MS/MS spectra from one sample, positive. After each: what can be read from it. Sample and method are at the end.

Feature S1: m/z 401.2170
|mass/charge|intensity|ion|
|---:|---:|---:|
|401.2176|48|C20H33O8+ precursor|
|329.1595|36||
|311.1486|22||
|255.1591|62|C14H23O4+|
|201.1121|999|C10H17O4+|
|183.1017|313|C10H15O3+|
|147.0652|380|C6H11O4+|
|129.0546|719|C6H9O3+|
|111.0441|713|C6H7O2+|
|101.0597|362|C5H9O2+|
|83.0493|95|C5H7O+|
What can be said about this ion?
The ion is C20H33O8+. Class: Carboxylic acids and derivatives. RT = 24 s

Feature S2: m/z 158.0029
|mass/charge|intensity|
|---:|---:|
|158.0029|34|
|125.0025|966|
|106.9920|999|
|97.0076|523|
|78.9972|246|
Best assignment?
No confident match or formula. RT = 33 s

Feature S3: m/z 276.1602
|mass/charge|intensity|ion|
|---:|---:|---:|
|276.1603|999|C16H22NO3+ precursor|
|258.1502|33||
|258.1145|12||
|241.0715|9||
|232.1319|16||
|230.1544|11|C15H20NO+ loss of CH2O2|
|230.1171|21|C14H16NO2+ loss of C2H6O|
|216.1389|10|C14H18NO+ loss of C2H4O2|
|216.1028|11|C13H14NO2+ loss of C3H8O|
|186.0764|19||
|168.0658|18|C8H10NO3+|
|144.0657|23|C6H10NO3+|
|138.0551|122|C7H8NO2+|
|126.0547|20|C6H8NO2+|
|98.0601|11|C5H8NO+|
|96.0444|14|C5H6NO+|
|82.9452|13||
|80.9481|42||
Best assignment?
The ion is C16H22NO3+. RT = 46 s

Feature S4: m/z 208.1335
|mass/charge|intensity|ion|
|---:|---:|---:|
|208.1338|999|C12H18NO2+ precursor|
|190.1223|52|C12H16NO+ loss of H2O|
|190.0863|50||
|173.0810|62||
|162.0913|20|C10H12NO+ loss of C2H6O|
|159.0655|30||
|141.0547|49||
|127.0754|30|C7H11O2+ loss of C5H7N|
|127.0389|21||
|113.0597|38|C6H9O2+ loss of C6H9N|
|111.0442|39|C6H7O2+ loss of C6H11N|
|99.0442|150|C5H7O2+|
|97.0285|25|C5H5O2+|
|95.0492|28|C6H7O+|
|88.0217|131||
|87.0442|27|C4H7O2+|
|85.0286|40|C4H5O2+|
|81.0338|44|C5H5O+|
Which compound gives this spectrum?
The ion is C12H18NO2+. RT = 49 s

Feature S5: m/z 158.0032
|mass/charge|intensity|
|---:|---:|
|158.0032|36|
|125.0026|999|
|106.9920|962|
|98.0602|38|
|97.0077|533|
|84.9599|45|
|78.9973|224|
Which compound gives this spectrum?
Unknown. RT = 52 s

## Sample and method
Source given for the study: environmental samples
MS platform: Q Exactive
Study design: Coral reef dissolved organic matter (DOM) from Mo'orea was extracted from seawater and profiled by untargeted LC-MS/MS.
Material: seawater DOM (PPL extract)
Method: Q Exactive LC-MS/MS, PPL extract
Setting: coral reef, Mo'orea
Title: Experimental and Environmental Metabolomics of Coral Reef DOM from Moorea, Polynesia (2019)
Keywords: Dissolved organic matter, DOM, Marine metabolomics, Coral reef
